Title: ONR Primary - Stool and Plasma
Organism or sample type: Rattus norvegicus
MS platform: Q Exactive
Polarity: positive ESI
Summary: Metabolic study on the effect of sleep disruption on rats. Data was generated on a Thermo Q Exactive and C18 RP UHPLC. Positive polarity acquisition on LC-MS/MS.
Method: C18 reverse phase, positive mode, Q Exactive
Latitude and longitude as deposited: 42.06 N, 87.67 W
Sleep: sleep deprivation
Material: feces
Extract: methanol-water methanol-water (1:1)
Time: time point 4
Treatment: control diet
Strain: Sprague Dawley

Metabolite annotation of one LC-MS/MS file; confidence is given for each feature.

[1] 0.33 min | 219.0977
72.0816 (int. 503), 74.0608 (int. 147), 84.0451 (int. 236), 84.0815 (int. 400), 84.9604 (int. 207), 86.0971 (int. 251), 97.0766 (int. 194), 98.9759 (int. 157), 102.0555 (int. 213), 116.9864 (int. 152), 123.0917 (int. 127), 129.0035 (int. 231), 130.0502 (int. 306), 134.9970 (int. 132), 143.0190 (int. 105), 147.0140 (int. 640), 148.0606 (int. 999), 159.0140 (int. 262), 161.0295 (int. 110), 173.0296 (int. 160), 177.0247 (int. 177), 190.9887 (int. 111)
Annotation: Ion C8H15N2O5+, likely [M+H]+ of C8H14N2O5; structure open. Likely class: Carboxylic acids and derivatives. (p = 0.98).
Candidates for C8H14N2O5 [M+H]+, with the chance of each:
- Alanine glutamate, CC(N)C(=O)NC(CCC(=O)O)C(=O)O 0.47
- something else 0.53
Peak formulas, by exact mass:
- 148.0606 = C5H10NO4+ (loss of C3H5NO)
- 130.0502 = C5H8NO3+ (loss of C3H7NO2)
- 123.0917 = C7H11N2+ (loss of CH4O5)
- 102.0555 = C4H8NO2+ (loss of C4H7NO3)
- 97.0766 = C5H9N2+ (loss of C3H6O5)
- 86.0971 = C5H12N+ (loss of C3H3NO5)
- 84.0815 = C5H10N+ (loss of C3H5NO5)
- 84.0451 = C4H6NO+ (loss of C4H9NO4)
- 74.0608 = C3H8NO+ (loss of C5H7NO4)
- 72.0816 = C4H10N+ (loss of C4H5NO5)

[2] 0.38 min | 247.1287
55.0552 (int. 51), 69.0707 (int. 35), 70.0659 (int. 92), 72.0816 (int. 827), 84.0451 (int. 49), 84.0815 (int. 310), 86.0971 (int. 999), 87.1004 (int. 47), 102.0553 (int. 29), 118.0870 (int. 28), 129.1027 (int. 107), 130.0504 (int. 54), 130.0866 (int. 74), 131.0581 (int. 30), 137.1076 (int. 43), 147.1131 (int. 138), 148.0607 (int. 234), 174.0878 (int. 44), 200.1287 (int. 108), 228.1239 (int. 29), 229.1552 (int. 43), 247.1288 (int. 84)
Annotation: Level 3: related to the [M+H]+ ion of Leu-Glu, CC(C)CC(N)C(=O)NC(CCC(=O)O)C(=O)O, with -CH2 (-14.0157 Da). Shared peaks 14, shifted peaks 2. Ion C10H19N2O5+, neutral C10H18N2O5. The formula is firmer than the structure.
Peak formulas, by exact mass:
- 247.1288 = precursor
- 148.0607 = C5H10NO4+ (loss of C5H9NO)
- 147.1131 = C6H15N2O2+ (loss of C4H4O3)
- 130.0866 = C6H12NO2+ (loss of C4H7NO3)
- 130.0504 = C5H8NO3+ (loss of C5H11NO2)
- 129.1027 = C6H13N2O+ (loss of C4H6O4)
- 118.0870 = C5H12NO2+ (loss of C5H7NO3)
- 102.0553 = C4H8NO2+ (loss of C6H11NO3)
- 86.0971 = C5H12N+ (loss of C5H7NO5)
- 84.0815 = C5H10N+ (loss of C5H9NO5)
- 84.0451 = C4H6NO+ (loss of C6H13NO4)
- 72.0816 = C4H10N+ (loss of C6H9NO5)
- 70.0659 = C4H8N+ (loss of C6H11NO5)
- 69.0707 = C5H9+ (loss of C5H10N2O5)
- 55.0552 = C4H7+ (loss of C6H12N2O5)

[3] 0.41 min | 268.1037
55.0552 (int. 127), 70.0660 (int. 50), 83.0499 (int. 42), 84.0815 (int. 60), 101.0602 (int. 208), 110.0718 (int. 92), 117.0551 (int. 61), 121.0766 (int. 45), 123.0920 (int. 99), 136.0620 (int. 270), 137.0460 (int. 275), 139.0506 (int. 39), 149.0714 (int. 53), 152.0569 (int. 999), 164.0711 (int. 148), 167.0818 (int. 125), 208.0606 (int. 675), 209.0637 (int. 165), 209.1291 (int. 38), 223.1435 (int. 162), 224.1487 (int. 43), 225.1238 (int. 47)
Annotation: Ion C10H14N5O4+, likely [M+H]+ of C10H13N5O4; structure open. (p = 1.00).
Candidates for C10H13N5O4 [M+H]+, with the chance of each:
- 2'-Deoxyguanosine, N=c1nc(O)c2ncn(C3CC(O)C(CO)O3)c2[nH]1 0.35
- Nc1nc2nn(C3CC(O)C(CO)O3)cc2c(=O)[nH]1 0.05
- Nc1nc(=O)c2ncn(C3OC(CO)CC3O)c2[nH]1 0.04
- Oxetanocin G, N=c1nc(O)c2ncn(C3OC(CO)C3CO)c2[nH]1 0.03
- something else 0.53
Peak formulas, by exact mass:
- 167.0818 = C8H11N2O2+ (loss of C2H3N3O2)
- 152.0569 = C5H6N5O+ (loss of C5H8O3)
- 149.0714 = C8H9N2O+ (loss of C2H5N3O3)
- 137.0460 = C5H5N4O+ (loss of C5H9NO3)
- 136.0620 = C5H6N5+ (loss of C5H8O4)
- 123.0920 = C7H11N2+ (loss of C3H3N3O4)
- 121.0766 = C7H9N2+ (loss of C3H5N3O4)
- 117.0551 = C5H9O3+ (loss of C5H5N5O)
- 110.0718 = C5H8N3+ (loss of C5H6N2O4)
- 101.0602 = C5H9O2+ (loss of C5H5N5O2)
- 84.0815 = C5H10N+ (loss of C5H4N4O4)
- 83.0499 = C5H7O+ (loss of C5H7N5O3)
- 70.0660 = C4H8N+ (loss of C6H6N4O4)
- 55.0552 = C4H7+

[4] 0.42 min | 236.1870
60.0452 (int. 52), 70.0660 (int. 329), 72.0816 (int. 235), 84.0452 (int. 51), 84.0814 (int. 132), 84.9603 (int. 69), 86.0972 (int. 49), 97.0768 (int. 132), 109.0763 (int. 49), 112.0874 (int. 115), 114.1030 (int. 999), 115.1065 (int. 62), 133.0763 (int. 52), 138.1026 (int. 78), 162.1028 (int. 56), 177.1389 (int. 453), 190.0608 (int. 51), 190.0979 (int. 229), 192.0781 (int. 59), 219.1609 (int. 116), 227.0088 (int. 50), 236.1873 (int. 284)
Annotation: Tentative composition C12H22N5+. (p = 0.50).
Peak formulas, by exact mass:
- 236.1873 = precursor
- 219.1609 = C12H19N4+ (loss of NH3)
- 177.1389 = C11H17N2+ (loss of CH5N3)
- 162.1028 = C9H12N3+ (loss of C3H10N2)
- 138.1026 = C7H12N3+ (loss of C5H10N2)
- 133.0763 = C8H9N2+ (loss of C4H13N3)
- 114.1030 = C5H12N3+ (loss of C7H10N2)
- 112.0874 = C5H10N3+ (loss of C7H12N2)
- 109.0763 = C6H9N2+ (loss of C6H13N3)
- 97.0768 = C5H9N2+ (loss of C7H13N3)
- 86.0972 = C5H12N+ (loss of C7H10N4)
- 84.0814 = C5H10N+ (loss of C7H12N4)
- 72.0816 = C4H10N+ (loss of C8H12N4)
- 70.0660 = C4H8N+ (loss of C8H14N4)

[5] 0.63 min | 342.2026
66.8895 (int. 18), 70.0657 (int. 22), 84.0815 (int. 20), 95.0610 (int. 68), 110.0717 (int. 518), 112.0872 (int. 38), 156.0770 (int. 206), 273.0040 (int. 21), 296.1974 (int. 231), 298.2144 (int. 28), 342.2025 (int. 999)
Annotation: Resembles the [M+H]+ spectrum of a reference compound (CCCCCCCCC(=O)NC(Cc1c[nH]cn1)C(=O)O, m/z 296.1969); the precursor differs by +CH2O2. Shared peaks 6, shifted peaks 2. Likely C16H27N3O5, observed as [M+H]+. The scaffold is a hypothesis.
Peak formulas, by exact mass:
- 342.2025 = precursor
- 298.2144 = C15H28N3O3+ (loss of CO2)
- 296.1974 = C15H26N3O3+ (loss of CH2O2)
- 156.0770 = C6H10N3O2+ (loss of C10H18O3)
- 112.0872 = C5H10N3+
- 110.0717 = C5H8N3+
- 95.0610 = C5H7N2+
- 84.0815 = C5H10N+
- 70.0657 = C4H8N+

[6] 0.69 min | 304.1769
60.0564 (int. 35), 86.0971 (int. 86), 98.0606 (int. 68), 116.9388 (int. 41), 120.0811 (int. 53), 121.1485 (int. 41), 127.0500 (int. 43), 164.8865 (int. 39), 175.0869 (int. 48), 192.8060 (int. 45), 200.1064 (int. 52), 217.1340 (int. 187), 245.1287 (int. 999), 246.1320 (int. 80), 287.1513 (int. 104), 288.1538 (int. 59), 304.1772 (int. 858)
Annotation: The ion is C15H22N5O2+. Likely class: Carboxylic acids and derivatives. (p = 1.00).
Peak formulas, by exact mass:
- 304.1772 = precursor
- 287.1513 = C15H19N4O2+ (loss of NH3)
- 245.1287 = C14H17N2O2+ (loss of CH5N3)
- 217.1340 = C13H17N2O+ (loss of C2H5N3O)
- 175.0869 = C10H11N2O+ (loss of C5H11N3O)
- 127.0500 = C5H7N2O2+ (loss of C10H15N3)
- 120.0811 = C8H10N+ (loss of C7H12N4O2)
- 98.0606 = C5H8NO+
- 86.0971 = C5H12N+

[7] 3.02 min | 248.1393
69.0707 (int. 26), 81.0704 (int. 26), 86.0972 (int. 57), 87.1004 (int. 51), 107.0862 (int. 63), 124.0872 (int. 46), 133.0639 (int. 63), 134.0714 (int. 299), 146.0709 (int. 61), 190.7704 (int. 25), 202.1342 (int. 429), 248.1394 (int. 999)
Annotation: Ion C13H18N3O2+, likely [M+H]+ of C13H17N3O2; structure open. Likely class: Carboxylic acids and derivatives. (p = 0.95).
Candidates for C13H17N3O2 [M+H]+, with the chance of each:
- 2-(1H-benzimidazol-2-ylamino)-3-methylpentanoic acid, CCC(C)C(Nc1nc2ccccc2[nH]1)C(=O)O 0.21
- 2-(1H-benzimidazol-2-ylamino)-4-methylpentanoic acid, CC(C)CC(Nc1nc2ccccc2[nH]1)C(=O)O 0.07
- something else 0.72
Peak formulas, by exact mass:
- 248.1394 = precursor
- 202.1342 = C12H16N3+ (loss of CH2O2)
- 146.0709 = C8H8N3+ (loss of C5H10O2)
- 134.0714 = C7H8N3+ (loss of C6H10O2)
- 133.0639 = C7H7N3+•
- 124.0872 = C6H10N3+ (loss of C7H8O2)
- 107.0862 = C8H11+ (loss of C5H7N3O2)
- 86.0972 = C5H12N+ (loss of C8H6N2O2)
- 81.0704 = C6H9+ (loss of C7H9N3O2)
- 69.0707 = C5H9+ (loss of C8H9N3O2)

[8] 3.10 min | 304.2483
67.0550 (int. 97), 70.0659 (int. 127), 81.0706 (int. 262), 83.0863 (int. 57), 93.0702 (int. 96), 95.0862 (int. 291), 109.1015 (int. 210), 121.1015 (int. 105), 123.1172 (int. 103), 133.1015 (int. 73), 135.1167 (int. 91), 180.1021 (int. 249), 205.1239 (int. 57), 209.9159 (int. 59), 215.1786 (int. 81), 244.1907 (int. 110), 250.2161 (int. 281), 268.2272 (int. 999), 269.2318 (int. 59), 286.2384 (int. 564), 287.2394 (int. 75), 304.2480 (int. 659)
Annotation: Ion C16H34NO4+, likely [M+H]+ of C16H33NO4; structure open. (p = 0.96).
Peak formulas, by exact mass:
- 304.2480 = precursor
- 286.2384 = C16H32NO3+ (loss of H2O)
- 268.2272 = C16H30NO2+ (loss of 2 H2O)
- 244.1907 = C13H26NO3+ (loss of C3H8O)
- 135.1167 = C10H15+ (loss of C6H19NO4)
- 133.1015 = C10H13+ (loss of C6H21NO4)
- 123.1172 = C9H15+ (loss of C7H19NO4)
- 121.1015 = C9H13+ (loss of C7H21NO4)
- 109.1015 = C8H13+ (loss of C8H21NO4)
- 95.0862 = C7H11+
- 93.0702 = C7H9+
- 83.0863 = C6H11+
- 81.0706 = C6H9+
- 70.0659 = C4H8N+
- 67.0550 = C5H7+

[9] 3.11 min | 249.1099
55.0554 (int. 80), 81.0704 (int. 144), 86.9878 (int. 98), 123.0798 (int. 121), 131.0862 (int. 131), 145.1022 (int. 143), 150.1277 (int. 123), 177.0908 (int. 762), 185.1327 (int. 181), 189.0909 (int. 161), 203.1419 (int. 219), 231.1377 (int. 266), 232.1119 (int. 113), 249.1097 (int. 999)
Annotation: The ion is C12H18NaO4+. This ion alone may not settle the call. (p = 0.98).
Peak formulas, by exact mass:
- 249.1097 = precursor
- 189.0909 = C12H13O2+ (loss of H5NaO2)
- 177.0908 = C11H13O2+ (loss of CH5NaO2)
- 145.1022 = C11H13+ (loss of CH5NaO4)
- 131.0862 = C10H11+ (loss of C2H7NaO4)
- 123.0798 = C8H11O+ (loss of C4H7NaO3)
- 81.0704 = C6H9+ (loss of C6H9NaO4)

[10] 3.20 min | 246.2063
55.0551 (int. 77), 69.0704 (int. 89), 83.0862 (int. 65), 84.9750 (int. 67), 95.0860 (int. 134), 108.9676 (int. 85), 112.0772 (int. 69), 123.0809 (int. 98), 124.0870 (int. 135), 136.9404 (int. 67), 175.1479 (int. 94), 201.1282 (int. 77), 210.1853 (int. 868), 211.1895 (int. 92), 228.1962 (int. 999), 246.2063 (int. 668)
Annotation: Ion C13H28NO3+, likely [M+H]+ of C13H27NO3; structure open. (p = 0.97).
Peak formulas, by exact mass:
- 246.2063 = precursor
- 228.1962 = C13H26NO2+ (loss of H2O)
- 210.1853 = C13H24NO+ (loss of 2 H2O)
- 175.1479 = C13H19+ (loss of H9NO3)
- 123.0809 = C8H11O+ (loss of C5H17NO2)
- 95.0860 = C7H11+ (loss of C6H17NO3)
- 83.0862 = C6H11+ (loss of C7H17NO3)
- 69.0704 = C5H9+ (loss of C8H19NO3)
- 55.0551 = C4H7+ (loss of C9H21NO3)

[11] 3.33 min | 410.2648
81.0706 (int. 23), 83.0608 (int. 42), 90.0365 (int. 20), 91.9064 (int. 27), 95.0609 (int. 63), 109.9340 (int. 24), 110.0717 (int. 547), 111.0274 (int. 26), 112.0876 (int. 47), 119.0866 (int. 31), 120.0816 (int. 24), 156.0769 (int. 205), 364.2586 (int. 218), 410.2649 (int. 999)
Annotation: Ion C21H36N3O5+, likely [M+H]+ of C21H35N3O5; structure open. Likely class: Carboxylic acids and derivatives. (p = 0.95).
Candidates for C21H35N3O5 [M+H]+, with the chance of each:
- O=C(O)CCCCCCCCCCCCCC(=O)NC(Cc1cnc[nH]1)C(=O)O (in silico) 0.21
- something else 0.79
Peak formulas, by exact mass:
- 410.2649 = precursor
- 156.0769 = C6H10N3O2+
- 120.0816 = C8H10N+
- 119.0866 = C9H11+
- 112.0876 = C5H10N3+
- 110.0717 = C5H8N3+
- 95.0609 = C5H7N2+
- 83.0608 = C4H7N2+
- 81.0706 = C6H9+

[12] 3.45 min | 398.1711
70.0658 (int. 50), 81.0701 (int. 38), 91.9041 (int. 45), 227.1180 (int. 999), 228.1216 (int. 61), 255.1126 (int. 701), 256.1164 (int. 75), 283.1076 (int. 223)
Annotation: Ion C21H24N3O5+, likely [M+H]+ of C21H23N3O5; structure open. Likely class: Carboxylic acids and derivatives. (p = 0.94).
Peak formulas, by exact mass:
- 283.1076 = C16H15N2O3+ (loss of C5H9NO2)
- 255.1126 = C15H15N2O2+ (loss of C6H9NO3)
- 227.1180 = C14H15N2O+ (loss of C7H9NO4)
- 70.0658 = C4H8N+

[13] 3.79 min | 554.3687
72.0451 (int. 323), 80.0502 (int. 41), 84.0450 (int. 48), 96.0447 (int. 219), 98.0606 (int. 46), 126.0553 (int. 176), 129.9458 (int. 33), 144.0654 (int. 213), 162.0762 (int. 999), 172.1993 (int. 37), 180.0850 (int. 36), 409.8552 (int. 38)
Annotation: Ion C30H52NO8+, likely [M+H]+ of C30H51NO8; structure open. Likely class: Steroids and steroid derivatives. (p = 0.91).
Peak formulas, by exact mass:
- 162.0762 = C6H12NO4+
- 144.0654 = C6H10NO3+
- 126.0553 = C6H8NO2+
- 98.0606 = C5H8NO+
- 96.0447 = C5H6NO+
- 84.0450 = C4H6NO+
- 80.0502 = C5H6N+
- 72.0451 = C3H6NO+

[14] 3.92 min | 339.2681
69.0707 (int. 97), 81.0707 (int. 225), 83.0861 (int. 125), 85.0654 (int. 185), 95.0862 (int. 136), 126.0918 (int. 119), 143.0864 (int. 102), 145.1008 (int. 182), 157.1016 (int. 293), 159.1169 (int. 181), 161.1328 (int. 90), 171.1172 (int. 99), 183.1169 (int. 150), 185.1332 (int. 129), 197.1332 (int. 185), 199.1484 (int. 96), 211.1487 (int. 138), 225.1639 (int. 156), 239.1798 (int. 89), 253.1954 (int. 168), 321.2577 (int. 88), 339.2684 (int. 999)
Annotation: The ion is C24H35O+. (p = 0.98).
Peak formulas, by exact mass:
- 339.2684 = precursor
- 321.2577 = C24H33+ (loss of H2O)
- 253.1954 = C19H25+ (loss of C5H10O)
- 239.1798 = C18H23+ (loss of C6H12O)
- 225.1639 = C17H21+ (loss of C7H14O)
- 211.1487 = C16H19+ (loss of C8H16O)
- 199.1484 = C15H19+ (loss of C9H16O)
- 197.1332 = C15H17+ (loss of C9H18O)
- 185.1332 = C14H17+ (loss of C10H18O)
- 183.1169 = C14H15+ (loss of C10H20O)
- 171.1172 = C13H15+ (loss of C11H20O)
- 161.1328 = C12H17+ (loss of C12H18O)
- 159.1169 = C12H15+ (loss of C12H20O)
- 157.1016 = C12H13+ (loss of C12H22O)
- 145.1008 = C11H13+ (loss of C13H22O)
- 143.0864 = C11H11+ (loss of C13H24O)
- 95.0862 = C7H11+
- 85.0654 = C5H9O+
- 83.0861 = C6H11+
- 81.0707 = C6H9+
- 69.0707 = C5H9+

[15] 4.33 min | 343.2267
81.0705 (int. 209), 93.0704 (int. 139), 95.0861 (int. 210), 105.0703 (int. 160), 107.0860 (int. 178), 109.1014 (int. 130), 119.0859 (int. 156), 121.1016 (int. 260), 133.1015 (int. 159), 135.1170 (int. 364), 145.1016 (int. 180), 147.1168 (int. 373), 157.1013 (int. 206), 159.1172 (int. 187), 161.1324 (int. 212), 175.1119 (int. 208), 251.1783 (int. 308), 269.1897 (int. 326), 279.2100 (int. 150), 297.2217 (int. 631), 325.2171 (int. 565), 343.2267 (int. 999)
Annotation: The ion is C22H31O3+. (p = 1.00).
Peak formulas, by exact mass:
- 343.2267 = precursor
- 325.2171 = C22H29O2+ (loss of H2O)
- 297.2217 = C21H29O+ (loss of CH2O2)
- 269.1897 = C19H25O+ (loss of C3H6O2)
- 175.1119 = C12H15O+ (loss of C10H16O2)
- 161.1324 = C12H17+ (loss of C10H14O3)
- 159.1172 = C12H15+ (loss of C10H16O3)
- 157.1013 = C12H13+ (loss of C10H18O3)
- 147.1168 = C11H15+ (loss of C11H16O3)
- 145.1016 = C11H13+ (loss of C11H18O3)
- 135.1170 = C10H15+
- 133.1015 = C10H13+
- 121.1016 = C9H13+
- 119.0859 = C9H11+
- 109.1014 = C8H13+
- 107.0860 = C8H11+
- 105.0703 = C8H9+
- 95.0861 = C7H11+
- 93.0704 = C7H9+
- 81.0705 = C6H9+

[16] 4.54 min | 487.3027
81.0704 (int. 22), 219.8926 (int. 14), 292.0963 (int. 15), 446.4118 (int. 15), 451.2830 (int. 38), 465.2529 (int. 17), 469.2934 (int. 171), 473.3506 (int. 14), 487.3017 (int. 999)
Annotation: Ion C27H44NaO6+, likely [M+Na]+ of C27H44O6; structure open. (p = 0.95).
Candidates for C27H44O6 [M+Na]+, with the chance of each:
- Ecdysone, CC(C(O)CCC(C)(C)O)C1CCC2(O)C3=CC(=O)C4CC(O)C(O)CC4(C)C3CCC12C 0.49
- Ponasterone A, CC(C)CCC(O)C(C)(O)C1CCC2(O)C3=CC(=O)C4CC(O)C(O)CC4(C)C3CCC12C 0.20
- CC(C)(O)CCC(O)C(C)(O)C1CCC2C3=CC(=O)C4CC(O)C(O)CC4(C)C3CCC21C 0.06
- 2-Deoxy-20-hydroxyecdysone, CC(C)(O)CCC(O)C(C)(O)C1CCC2(O)C3=CC(=O)C4CC(O)CCC4(C)C3CCC12C 0.06
- something else 0.19
Peak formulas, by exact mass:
- 487.3017 = precursor
- 469.2934 = C27H42NaO5+ (loss of H2O)
- 81.0704 = C6H9+

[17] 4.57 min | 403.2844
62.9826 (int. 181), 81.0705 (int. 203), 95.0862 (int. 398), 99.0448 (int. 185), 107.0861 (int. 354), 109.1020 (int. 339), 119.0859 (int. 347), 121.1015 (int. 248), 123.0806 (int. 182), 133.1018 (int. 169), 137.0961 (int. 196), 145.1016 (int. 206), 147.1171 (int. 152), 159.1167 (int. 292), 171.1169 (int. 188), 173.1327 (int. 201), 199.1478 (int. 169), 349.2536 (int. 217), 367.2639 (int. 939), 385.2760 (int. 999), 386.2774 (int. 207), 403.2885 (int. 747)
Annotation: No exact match. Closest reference: Muricholic acid, CC(CCC(=O)O)C1CCC2C3C(O)C(O)C4CC(O)CCC4(C)C3CCC12C ([M+H-2H2O]+ 373.2737), shifted by +30.0106 (+CH2O). (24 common, 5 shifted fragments) Ion formula C25H39O4+. The scaffold is a hypothesis.
Peak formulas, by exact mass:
- 403.2885 = precursor
- 385.2760 = C25H37O3+ (loss of H2O)
- 367.2639 = C25H35O2+ (loss of 2 H2O)
- 349.2536 = C25H33O+ (loss of 3 H2O)
- 199.1478 = C15H19+
- 173.1327 = C13H17+
- 159.1167 = C12H15+
- 147.1171 = C11H15+
- 145.1016 = C11H13+
- 137.0961 = C9H13O+
- 133.1018 = C10H13+
- 123.0806 = C8H11O+
- 121.1015 = C9H13+
- 119.0859 = C9H11+
- 109.1020 = C8H13+
- 107.0861 = C8H11+
- 99.0448 = C5H7O2+
- 95.0862 = C7H11+
- 81.0705 = C6H9+

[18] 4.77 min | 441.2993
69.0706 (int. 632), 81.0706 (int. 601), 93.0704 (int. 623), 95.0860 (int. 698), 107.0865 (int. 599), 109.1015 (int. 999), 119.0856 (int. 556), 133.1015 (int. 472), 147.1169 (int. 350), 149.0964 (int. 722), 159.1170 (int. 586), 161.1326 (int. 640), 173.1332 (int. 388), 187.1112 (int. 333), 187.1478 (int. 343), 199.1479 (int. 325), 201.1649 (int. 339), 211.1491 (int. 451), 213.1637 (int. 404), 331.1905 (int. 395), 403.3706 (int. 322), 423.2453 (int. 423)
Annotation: The ion is C28H41O4+. (p = 0.94).
Peak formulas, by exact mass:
- 331.1905 = C20H27O4+ (loss of C8H14)
- 213.1637 = C16H21+
- 211.1491 = C16H19+
- 201.1649 = C15H21+
- 199.1479 = C15H19+
- 187.1478 = C14H19+
- 173.1332 = C13H17+
- 161.1326 = C12H17+
- 159.1170 = C12H15+
- 149.0964 = C10H13O+
- 147.1169 = C11H15+
- 133.1015 = C10H13+
- 119.0856 = C9H11+
- 109.1015 = C8H13+
- 107.0865 = C8H11+
- 95.0860 = C7H11+
- 93.0704 = C7H9+
- 81.0706 = C6H9+
- 69.0706 = C5H9+

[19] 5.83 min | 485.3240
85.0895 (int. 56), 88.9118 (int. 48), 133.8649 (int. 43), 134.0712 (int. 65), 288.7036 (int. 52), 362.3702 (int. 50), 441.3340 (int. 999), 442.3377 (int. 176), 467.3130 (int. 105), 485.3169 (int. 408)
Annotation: Ion C28H46NaO5+, likely [M+Na]+ of C28H46O5; structure open. Likely class: Steroids and steroid derivatives. (p = 0.94).
Peak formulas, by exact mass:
- 467.3130 = C28H44NaO4+ (loss of H2O)
- 441.3340 = C27H46NaO3+ (loss of CO2)

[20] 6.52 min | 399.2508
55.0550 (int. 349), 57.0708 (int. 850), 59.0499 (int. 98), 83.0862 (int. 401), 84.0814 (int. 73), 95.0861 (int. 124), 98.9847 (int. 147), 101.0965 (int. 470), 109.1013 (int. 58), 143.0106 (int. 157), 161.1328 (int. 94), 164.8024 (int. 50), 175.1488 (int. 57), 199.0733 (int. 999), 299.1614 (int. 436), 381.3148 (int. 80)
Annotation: The ion is C18H40O7P+. Likely class: Organic phosphoric acids and derivatives. (p = 1.00).
Peak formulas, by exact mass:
- 299.1614 = C12H28O6P+ (loss of C6H12O)
- 199.0733 = C6H16O5P+
- 175.1488 = C13H19+
- 161.1328 = C12H17+
- 143.0106 = C2H8O5P+
- 109.1013 = C8H13+
- 101.0965 = C6H13O+
- 98.9847 = H4O4P+
- 95.0861 = C7H11+
- 83.0862 = C6H11+
- 59.0499 = C3H7O+
- 57.0708 = C4H9+
- 55.0550 = C4H7+

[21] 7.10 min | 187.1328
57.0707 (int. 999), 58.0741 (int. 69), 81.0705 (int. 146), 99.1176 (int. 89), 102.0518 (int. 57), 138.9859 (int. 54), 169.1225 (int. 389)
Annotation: Ion C10H19O3+, likely [M+H]+ of C10H18O3; structure open. (p = 0.95).
Peak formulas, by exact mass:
- 169.1225 = C10H17O2+ (loss of H2O)
- 99.1176 = C7H15+ (loss of C3H4O3)
- 81.0705 = C6H9+ (loss of C4H10O3)
- 57.0707 = C4H9+ (loss of C6H10O3)
